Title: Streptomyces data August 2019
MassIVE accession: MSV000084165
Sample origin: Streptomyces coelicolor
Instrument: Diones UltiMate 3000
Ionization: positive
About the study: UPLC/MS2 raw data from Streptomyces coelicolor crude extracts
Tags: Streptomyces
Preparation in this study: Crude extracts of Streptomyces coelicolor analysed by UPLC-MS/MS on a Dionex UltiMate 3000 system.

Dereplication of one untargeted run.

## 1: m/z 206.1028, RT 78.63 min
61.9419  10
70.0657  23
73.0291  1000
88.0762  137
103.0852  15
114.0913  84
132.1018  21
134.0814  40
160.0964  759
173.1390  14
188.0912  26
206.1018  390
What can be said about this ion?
Likely formula C8H15NO5 ([M+H]+, ion C8H16NO5+). Class: Carboxylic acids and derivatives. Estimated probability 0.89.
Assigned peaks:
73.0291 = C3H5O2+ (loss of C5H11NO3)
88.0762 = C4H10NO+ (loss of C4H6O4)
114.0913 = C6H12NO+ (loss of C2H4O4)
160.0964 = C7H14NO3+ (loss of CH2O2)
206.1018 = C8H16NO5+ precursor
Possible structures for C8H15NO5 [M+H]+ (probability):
O=COCCN(CCO)CCOC=O (in silico) 0.12
something else 0.88

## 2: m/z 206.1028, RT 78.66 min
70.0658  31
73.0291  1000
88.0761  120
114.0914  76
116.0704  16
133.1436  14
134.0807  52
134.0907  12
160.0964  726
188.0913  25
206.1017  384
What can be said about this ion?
Likely formula C8H15NO5 ([M+H]+, ion C8H16NO5+). Estimated probability 0.89.
Assigned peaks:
73.0291 = C3H5O2+ (loss of C5H11NO3)
88.0761 = C4H10NO+ (loss of C4H6O4)
114.0914 = C6H12NO+ (loss of C2H4O4)
134.0807 = C5H12NO3+ (loss of C3H4O2)
160.0964 = C7H14NO3+ (loss of CH2O2)
206.1017 = C8H16NO5+ precursor
Possible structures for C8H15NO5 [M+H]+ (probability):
O=COCCN(CCO)CCOC=O (in silico) 0.12
something else 0.88

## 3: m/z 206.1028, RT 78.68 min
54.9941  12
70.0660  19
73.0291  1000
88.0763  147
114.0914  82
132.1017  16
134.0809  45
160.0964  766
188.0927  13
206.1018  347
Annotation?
Likely formula C8H15NO5 ([M+H]+, ion C8H16NO5+). Class: Carboxylic acids and derivatives. Estimated probability 0.89.
Assigned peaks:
73.0291 = C3H5O2+ (loss of C5H11NO3)
88.0763 = C4H10NO+ (loss of C4H6O4)
114.0914 = C6H12NO+ (loss of C2H4O4)
134.0809 = C5H12NO3+ (loss of C3H4O2)
160.0964 = C7H14NO3+ (loss of CH2O2)
206.1018 = C8H16NO5+ precursor
Possible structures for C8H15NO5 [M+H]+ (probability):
O=COCCN(CCO)CCOC=O (in silico) 0.12
something else 0.88

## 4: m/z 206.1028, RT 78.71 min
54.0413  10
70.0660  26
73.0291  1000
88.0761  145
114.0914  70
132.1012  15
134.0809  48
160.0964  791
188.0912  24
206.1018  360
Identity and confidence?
Likely formula C8H15NO5 ([M+H]+, ion C8H16NO5+). Class: Carboxylic acids and derivatives. Estimated probability 0.89.
Assigned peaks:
73.0291 = C3H5O2+ (loss of C5H11NO3)
88.0761 = C4H10NO+ (loss of C4H6O4)
114.0914 = C6H12NO+ (loss of C2H4O4)
134.0809 = C5H12NO3+ (loss of C3H4O2)
160.0964 = C7H14NO3+ (loss of CH2O2)
206.1018 = C8H16NO5+ precursor
Possible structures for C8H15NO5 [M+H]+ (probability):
O=COCCN(CCO)CCOC=O (in silico) 0.12
something else 0.88

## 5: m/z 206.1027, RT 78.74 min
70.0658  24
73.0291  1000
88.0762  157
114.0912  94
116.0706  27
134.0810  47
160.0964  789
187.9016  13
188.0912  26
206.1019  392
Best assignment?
Likely formula C8H15NO5 ([M+H]+, ion C8H16NO5+). Class: Carboxylic acids and derivatives. Estimated probability 0.89.
Assigned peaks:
73.0291 = C3H5O2+ (loss of C5H11NO3)
88.0762 = C4H10NO+ (loss of C4H6O4)
114.0912 = C6H12NO+ (loss of C2H4O4)
134.0810 = C5H12NO3+ (loss of C3H4O2)
160.0964 = C7H14NO3+ (loss of CH2O2)
206.1019 = C8H16NO5+ precursor
Possible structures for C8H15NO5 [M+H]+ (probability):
O=COCCN(CCO)CCOC=O (in silico) 0.12
something else 0.88

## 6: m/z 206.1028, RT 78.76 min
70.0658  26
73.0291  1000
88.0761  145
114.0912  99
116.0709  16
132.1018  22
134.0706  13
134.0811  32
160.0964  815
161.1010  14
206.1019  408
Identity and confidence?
Likely formula C8H15NO5 ([M+H]+, ion C8H16NO5+). Class: Carboxylic acids and derivatives. Estimated probability 0.89.
Assigned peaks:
73.0291 = C3H5O2+ (loss of C5H11NO3)
88.0761 = C4H10NO+ (loss of C4H6O4)
114.0912 = C6H12NO+ (loss of C2H4O4)
160.0964 = C7H14NO3+ (loss of CH2O2)
206.1019 = C8H16NO5+ precursor
Possible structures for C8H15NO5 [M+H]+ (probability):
O=COCCN(CCO)CCOC=O (in silico) 0.12
something else 0.88

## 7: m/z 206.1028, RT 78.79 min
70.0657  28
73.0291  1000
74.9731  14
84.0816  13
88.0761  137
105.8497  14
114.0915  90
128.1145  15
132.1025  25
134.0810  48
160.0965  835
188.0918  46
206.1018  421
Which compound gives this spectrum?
Likely formula C8H15NO5 ([M+H]+, ion C8H16NO5+). Class: Carboxylic acids and derivatives. Estimated probability 0.89.
Assigned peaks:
73.0291 = C3H5O2+ (loss of C5H11NO3)
88.0761 = C4H10NO+ (loss of C4H6O4)
114.0915 = C6H12NO+ (loss of C2H4O4)
134.0810 = C5H12NO3+ (loss of C3H4O2)
160.0965 = C7H14NO3+ (loss of CH2O2)
188.0918 = C8H14NO4+ (loss of H2O)
206.1018 = C8H16NO5+ precursor
Possible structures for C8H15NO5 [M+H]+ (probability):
O=COCCN(CCO)CCOC=O (in silico) 0.12
something else 0.88

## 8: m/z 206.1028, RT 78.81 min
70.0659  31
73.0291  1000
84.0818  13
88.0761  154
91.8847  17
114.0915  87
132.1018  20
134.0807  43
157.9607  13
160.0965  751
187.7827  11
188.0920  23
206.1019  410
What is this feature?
Likely formula C8H15NO5 ([M+H]+, ion C8H16NO5+). Class: Carboxylic acids and derivatives. Estimated probability 0.89.
Assigned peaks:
73.0291 = C3H5O2+ (loss of C5H11NO3)
88.0761 = C4H10NO+ (loss of C4H6O4)
114.0915 = C6H12NO+ (loss of C2H4O4)
134.0807 = C5H12NO3+ (loss of C3H4O2)
160.0965 = C7H14NO3+ (loss of CH2O2)
206.1019 = C8H16NO5+ precursor
Possible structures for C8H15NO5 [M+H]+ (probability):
O=COCCN(CCO)CCOC=O (in silico) 0.12
something else 0.88

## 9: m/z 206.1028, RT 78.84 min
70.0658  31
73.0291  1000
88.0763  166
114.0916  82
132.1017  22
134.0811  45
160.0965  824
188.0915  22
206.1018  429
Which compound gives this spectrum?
Likely formula C8H15NO5 ([M+H]+, ion C8H16NO5+). Class: Carboxylic acids and derivatives. Estimated probability 0.89.
Assigned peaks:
73.0291 = C3H5O2+ (loss of C5H11NO3)
88.0763 = C4H10NO+ (loss of C4H6O4)
114.0916 = C6H12NO+ (loss of C2H4O4)
134.0811 = C5H12NO3+ (loss of C3H4O2)
160.0965 = C7H14NO3+ (loss of CH2O2)
206.1018 = C8H16NO5+ precursor
Possible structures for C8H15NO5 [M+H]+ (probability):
O=COCCN(CCO)CCOC=O (in silico) 0.12
something else 0.88

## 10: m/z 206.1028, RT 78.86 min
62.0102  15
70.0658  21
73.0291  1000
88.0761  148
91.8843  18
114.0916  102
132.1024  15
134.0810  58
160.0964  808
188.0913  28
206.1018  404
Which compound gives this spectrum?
Likely formula C8H15NO5 ([M+H]+, ion C8H16NO5+). Estimated probability 0.89.
Assigned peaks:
73.0291 = C3H5O2+ (loss of C5H11NO3)
88.0761 = C4H10NO+ (loss of C4H6O4)
114.0916 = C6H12NO+ (loss of C2H4O4)
134.0810 = C5H12NO3+ (loss of C3H4O2)
160.0964 = C7H14NO3+ (loss of CH2O2)
206.1018 = C8H16NO5+ precursor
Possible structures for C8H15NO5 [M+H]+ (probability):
O=COCCN(CCO)CCOC=O (in silico) 0.12
something else 0.88

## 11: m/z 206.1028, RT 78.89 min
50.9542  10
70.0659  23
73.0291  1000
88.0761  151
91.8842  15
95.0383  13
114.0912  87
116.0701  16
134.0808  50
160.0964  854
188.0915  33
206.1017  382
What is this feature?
Likely formula C8H15NO5 ([M+H]+, ion C8H16NO5+). Class: Carboxylic acids and derivatives. Estimated probability 0.89.
Assigned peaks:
73.0291 = C3H5O2+ (loss of C5H11NO3)
88.0761 = C4H10NO+ (loss of C4H6O4)
114.0912 = C6H12NO+ (loss of C2H4O4)
134.0808 = C5H12NO3+ (loss of C3H4O2)
160.0964 = C7H14NO3+ (loss of CH2O2)
206.1017 = C8H16NO5+ precursor
Possible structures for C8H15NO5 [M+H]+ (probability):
O=COCCN(CCO)CCOC=O (in silico) 0.12
something else 0.88

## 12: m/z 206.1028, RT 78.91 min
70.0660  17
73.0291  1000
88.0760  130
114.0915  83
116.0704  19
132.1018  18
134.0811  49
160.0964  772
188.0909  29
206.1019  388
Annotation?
Likely formula C8H15NO5 ([M+H]+, ion C8H16NO5+). Class: Carboxylic acids and derivatives. Estimated probability 0.89.
Assigned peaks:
73.0291 = C3H5O2+ (loss of C5H11NO3)
88.0760 = C4H10NO+ (loss of C4H6O4)
114.0915 = C6H12NO+ (loss of C2H4O4)
134.0811 = C5H12NO3+ (loss of C3H4O2)
160.0964 = C7H14NO3+ (loss of CH2O2)
206.1019 = C8H16NO5+ precursor
Possible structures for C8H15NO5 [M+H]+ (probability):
O=COCCN(CCO)CCOC=O (in silico) 0.12
something else 0.88

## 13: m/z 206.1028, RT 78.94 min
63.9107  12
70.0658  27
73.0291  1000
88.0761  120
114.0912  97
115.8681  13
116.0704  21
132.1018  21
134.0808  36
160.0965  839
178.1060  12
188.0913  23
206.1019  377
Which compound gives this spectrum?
Likely formula C8H15NO5 ([M+H]+, ion C8H16NO5+). Class: Carboxylic acids and derivatives. Estimated probability 0.89.
Assigned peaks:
73.0291 = C3H5O2+ (loss of C5H11NO3)
88.0761 = C4H10NO+ (loss of C4H6O4)
114.0912 = C6H12NO+ (loss of C2H4O4)
160.0965 = C7H14NO3+ (loss of CH2O2)
206.1019 = C8H16NO5+ precursor
Possible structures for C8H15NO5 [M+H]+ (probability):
O=COCCN(CCO)CCOC=O (in silico) 0.12
something else 0.88

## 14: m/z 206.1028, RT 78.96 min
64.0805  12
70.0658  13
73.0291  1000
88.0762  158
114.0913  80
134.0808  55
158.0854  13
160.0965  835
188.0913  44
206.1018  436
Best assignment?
Likely formula C8H15NO5 ([M+H]+, ion C8H16NO5+). Class: Carboxylic acids and derivatives. Estimated probability 0.89.
Assigned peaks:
73.0291 = C3H5O2+ (loss of C5H11NO3)
88.0762 = C4H10NO+ (loss of C4H6O4)
114.0913 = C6H12NO+ (loss of C2H4O4)
134.0808 = C5H12NO3+ (loss of C3H4O2)
160.0965 = C7H14NO3+ (loss of CH2O2)
188.0913 = C8H14NO4+ (loss of H2O)
206.1018 = C8H16NO5+ precursor
Possible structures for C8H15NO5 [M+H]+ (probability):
O=COCCN(CCO)CCOC=O (in silico) 0.12
something else 0.88

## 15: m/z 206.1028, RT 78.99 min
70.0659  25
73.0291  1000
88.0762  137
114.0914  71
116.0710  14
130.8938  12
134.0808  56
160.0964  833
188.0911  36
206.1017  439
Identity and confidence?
Likely formula C8H15NO5 ([M+H]+, ion C8H16NO5+). Class: Carboxylic acids and derivatives. Estimated probability 0.89.
Assigned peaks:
73.0291 = C3H5O2+ (loss of C5H11NO3)
88.0762 = C4H10NO+ (loss of C4H6O4)
114.0914 = C6H12NO+ (loss of C2H4O4)
134.0808 = C5H12NO3+ (loss of C3H4O2)
160.0964 = C7H14NO3+ (loss of CH2O2)
206.1017 = C8H16NO5+ precursor
Possible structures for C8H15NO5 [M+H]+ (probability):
O=COCCN(CCO)CCOC=O (in silico) 0.12
something else 0.88

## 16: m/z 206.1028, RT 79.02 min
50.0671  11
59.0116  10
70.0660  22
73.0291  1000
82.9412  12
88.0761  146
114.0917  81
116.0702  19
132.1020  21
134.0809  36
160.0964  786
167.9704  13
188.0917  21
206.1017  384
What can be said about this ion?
Likely formula C8H15NO5 ([M+H]+, ion C8H16NO5+). Class: Carboxylic acids and derivatives. Estimated probability 0.89.
Assigned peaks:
73.0291 = C3H5O2+ (loss of C5H11NO3)
88.0761 = C4H10NO+ (loss of C4H6O4)
114.0917 = C6H12NO+ (loss of C2H4O4)
160.0964 = C7H14NO3+ (loss of CH2O2)
206.1017 = C8H16NO5+ precursor
Possible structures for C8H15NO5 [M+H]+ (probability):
O=COCCN(CCO)CCOC=O (in silico) 0.12
something else 0.88

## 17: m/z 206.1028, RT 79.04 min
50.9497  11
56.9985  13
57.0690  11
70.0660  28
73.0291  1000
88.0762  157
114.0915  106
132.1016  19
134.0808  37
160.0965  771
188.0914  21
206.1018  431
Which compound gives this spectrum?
Likely formula C8H15NO5 ([M+H]+, ion C8H16NO5+). Class: Carboxylic acids and derivatives. Estimated probability 0.89.
Assigned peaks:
73.0291 = C3H5O2+ (loss of C5H11NO3)
88.0762 = C4H10NO+ (loss of C4H6O4)
114.0915 = C6H12NO+ (loss of C2H4O4)
160.0965 = C7H14NO3+ (loss of CH2O2)
206.1018 = C8H16NO5+ precursor
Possible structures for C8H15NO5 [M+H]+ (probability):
O=COCCN(CCO)CCOC=O (in silico) 0.12
something else 0.88

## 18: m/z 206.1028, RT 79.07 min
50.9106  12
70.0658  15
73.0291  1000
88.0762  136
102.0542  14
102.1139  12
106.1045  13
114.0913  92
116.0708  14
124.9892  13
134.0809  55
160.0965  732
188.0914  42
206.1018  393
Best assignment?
Likely formula C8H15NO5 ([M+H]+, ion C8H16NO5+). Class: Carboxylic acids and derivatives. Estimated probability 0.89.
Assigned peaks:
73.0291 = C3H5O2+ (loss of C5H11NO3)
88.0762 = C4H10NO+ (loss of C4H6O4)
114.0913 = C6H12NO+ (loss of C2H4O4)
134.0809 = C5H12NO3+ (loss of C3H4O2)
160.0965 = C7H14NO3+ (loss of CH2O2)
188.0914 = C8H14NO4+ (loss of H2O)
206.1018 = C8H16NO5+ precursor
Possible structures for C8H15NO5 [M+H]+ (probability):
O=COCCN(CCO)CCOC=O (in silico) 0.12
something else 0.88

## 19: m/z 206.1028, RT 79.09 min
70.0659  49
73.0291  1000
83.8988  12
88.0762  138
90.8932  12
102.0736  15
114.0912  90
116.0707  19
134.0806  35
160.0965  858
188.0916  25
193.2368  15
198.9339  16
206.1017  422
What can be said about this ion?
Likely formula C8H15NO5 ([M+H]+, ion C8H16NO5+). Class: Carboxylic acids and derivatives. Estimated probability 0.89.
Assigned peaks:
70.0659 = C4H8N+ (loss of C4H8O5)
73.0291 = C3H5O2+ (loss of C5H11NO3)
88.0762 = C4H10NO+ (loss of C4H6O4)
114.0912 = C6H12NO+ (loss of C2H4O4)
160.0965 = C7H14NO3+ (loss of CH2O2)
206.1017 = C8H16NO5+ precursor
Possible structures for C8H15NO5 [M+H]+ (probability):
O=COCCN(CCO)CCOC=O (in silico) 0.12
something else 0.88

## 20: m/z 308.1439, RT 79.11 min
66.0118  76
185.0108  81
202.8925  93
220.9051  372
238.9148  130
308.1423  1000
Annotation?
No annotation.

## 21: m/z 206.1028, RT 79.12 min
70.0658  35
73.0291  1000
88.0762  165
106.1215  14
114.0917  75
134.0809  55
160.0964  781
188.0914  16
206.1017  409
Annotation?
Likely formula C8H15NO5 ([M+H]+, ion C8H16NO5+). Class: Carboxylic acids and derivatives. Estimated probability 0.89.
Assigned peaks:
73.0291 = C3H5O2+ (loss of C5H11NO3)
88.0762 = C4H10NO+ (loss of C4H6O4)
114.0917 = C6H12NO+ (loss of C2H4O4)
134.0809 = C5H12NO3+ (loss of C3H4O2)
160.0964 = C7H14NO3+ (loss of CH2O2)
206.1017 = C8H16NO5+ precursor
Possible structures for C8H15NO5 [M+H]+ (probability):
O=COCCN(CCO)CCOC=O (in silico) 0.12
something else 0.88

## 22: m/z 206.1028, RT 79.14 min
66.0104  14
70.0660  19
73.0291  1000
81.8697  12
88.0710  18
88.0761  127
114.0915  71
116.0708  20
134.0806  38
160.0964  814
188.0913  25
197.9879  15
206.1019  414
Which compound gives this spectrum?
Likely formula C8H15NO5 ([M+H]+, ion C8H16NO5+). Class: Carboxylic acids and derivatives. Estimated probability 0.89.
Assigned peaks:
73.0291 = C3H5O2+ (loss of C5H11NO3)
88.0761 = C4H10NO+ (loss of C4H6O4)
114.0915 = C6H12NO+ (loss of C2H4O4)
160.0964 = C7H14NO3+ (loss of CH2O2)
206.1019 = C8H16NO5+ precursor
Possible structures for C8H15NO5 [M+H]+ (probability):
O=COCCN(CCO)CCOC=O (in silico) 0.12
something else 0.88

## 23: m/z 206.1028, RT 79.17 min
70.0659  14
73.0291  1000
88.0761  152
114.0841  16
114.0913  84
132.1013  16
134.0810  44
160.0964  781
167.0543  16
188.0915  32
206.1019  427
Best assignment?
Likely formula C8H15NO5 ([M+H]+, ion C8H16NO5+). Class: Carboxylic acids and derivatives. Estimated probability 0.89.
Assigned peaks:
73.0291 = C3H5O2+ (loss of C5H11NO3)
88.0761 = C4H10NO+ (loss of C4H6O4)
114.0913 = C6H12NO+ (loss of C2H4O4)
134.0810 = C5H12NO3+ (loss of C3H4O2)
160.0964 = C7H14NO3+ (loss of CH2O2)
206.1019 = C8H16NO5+ precursor
Possible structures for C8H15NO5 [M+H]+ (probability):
O=COCCN(CCO)CCOC=O (in silico) 0.12
something else 0.88

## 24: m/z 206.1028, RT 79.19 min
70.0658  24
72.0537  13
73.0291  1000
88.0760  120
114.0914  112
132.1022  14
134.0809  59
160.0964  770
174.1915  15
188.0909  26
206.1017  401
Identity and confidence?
Likely formula C8H15NO5 ([M+H]+, ion C8H16NO5+). Class: Carboxylic acids and derivatives. Estimated probability 0.89.
Assigned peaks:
73.0291 = C3H5O2+ (loss of C5H11NO3)
88.0760 = C4H10NO+ (loss of C4H6O4)
114.0914 = C6H12NO+ (loss of C2H4O4)
134.0809 = C5H12NO3+ (loss of C3H4O2)
160.0964 = C7H14NO3+ (loss of CH2O2)
206.1017 = C8H16NO5+ precursor
Possible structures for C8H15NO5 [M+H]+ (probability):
O=COCCN(CCO)CCOC=O (in silico) 0.12
something else 0.88

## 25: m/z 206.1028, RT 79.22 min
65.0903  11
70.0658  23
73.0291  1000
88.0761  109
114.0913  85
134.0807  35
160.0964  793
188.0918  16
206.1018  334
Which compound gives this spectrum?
Likely formula C8H15NO5 ([M+H]+, ion C8H16NO5+). Class: Carboxylic acids and derivatives. Estimated probability 0.89.
Assigned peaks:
73.0291 = C3H5O2+ (loss of C5H11NO3)
88.0761 = C4H10NO+ (loss of C4H6O4)
114.0913 = C6H12NO+ (loss of C2H4O4)
160.0964 = C7H14NO3+ (loss of CH2O2)
206.1018 = C8H16NO5+ precursor
Possible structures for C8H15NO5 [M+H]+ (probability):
O=COCCN(CCO)CCOC=O (in silico) 0.12
something else 0.88

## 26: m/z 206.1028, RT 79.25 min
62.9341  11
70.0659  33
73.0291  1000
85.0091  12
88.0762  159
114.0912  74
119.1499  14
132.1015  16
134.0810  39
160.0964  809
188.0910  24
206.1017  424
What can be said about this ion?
Likely formula C8H15NO5 ([M+H]+, ion C8H16NO5+). Class: Carboxylic acids and derivatives. Estimated probability 0.89.
Assigned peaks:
73.0291 = C3H5O2+ (loss of C5H11NO3)
88.0762 = C4H10NO+ (loss of C4H6O4)
114.0912 = C6H12NO+ (loss of C2H4O4)
160.0964 = C7H14NO3+ (loss of CH2O2)
206.1017 = C8H16NO5+ precursor
Possible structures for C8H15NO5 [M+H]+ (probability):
O=COCCN(CCO)CCOC=O (in silico) 0.12
something else 0.88

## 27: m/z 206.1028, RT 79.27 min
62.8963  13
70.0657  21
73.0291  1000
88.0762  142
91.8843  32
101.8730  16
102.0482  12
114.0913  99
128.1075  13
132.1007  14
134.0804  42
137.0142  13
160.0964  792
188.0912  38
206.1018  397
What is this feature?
Likely formula C8H15NO5 ([M+H]+, ion C8H16NO5+). Estimated probability 0.89.
Assigned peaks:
73.0291 = C3H5O2+ (loss of C5H11NO3)
88.0762 = C4H10NO+ (loss of C4H6O4)
114.0913 = C6H12NO+ (loss of C2H4O4)
134.0804 = C5H12NO3+ (loss of C3H4O2)
160.0964 = C7H14NO3+ (loss of CH2O2)
206.1018 = C8H16NO5+ precursor
Possible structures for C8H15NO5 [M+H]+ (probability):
O=COCCN(CCO)CCOC=O (in silico) 0.12
something else 0.88

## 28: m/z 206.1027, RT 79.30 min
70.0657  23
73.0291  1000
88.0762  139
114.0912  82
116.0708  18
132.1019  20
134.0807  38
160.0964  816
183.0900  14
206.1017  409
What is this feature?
Likely formula C8H15NO5 ([M+H]+, ion C8H16NO5+). Class: Carboxylic acids and derivatives. Estimated probability 0.89.
Assigned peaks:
73.0291 = C3H5O2+ (loss of C5H11NO3)
88.0762 = C4H10NO+ (loss of C4H6O4)
114.0912 = C6H12NO+ (loss of C2H4O4)
160.0964 = C7H14NO3+ (loss of CH2O2)
206.1017 = C8H16NO5+ precursor
Possible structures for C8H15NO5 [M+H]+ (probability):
O=COCCN(CCO)CCOC=O (in silico) 0.12
something else 0.88

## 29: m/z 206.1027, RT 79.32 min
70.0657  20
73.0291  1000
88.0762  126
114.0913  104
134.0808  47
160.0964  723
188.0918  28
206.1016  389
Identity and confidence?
Likely formula C8H15NO5 ([M+H]+, ion C8H16NO5+). Class: Carboxylic acids and derivatives. Estimated probability 0.89.
Assigned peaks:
73.0291 = C3H5O2+ (loss of C5H11NO3)
88.0762 = C4H10NO+ (loss of C4H6O4)
114.0913 = C6H12NO+ (loss of C2H4O4)
134.0808 = C5H12NO3+ (loss of C3H4O2)
160.0964 = C7H14NO3+ (loss of CH2O2)
206.1016 = C8H16NO5+ precursor
Possible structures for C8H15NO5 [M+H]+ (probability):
O=COCCN(CCO)CCOC=O (in silico) 0.12
something else 0.88
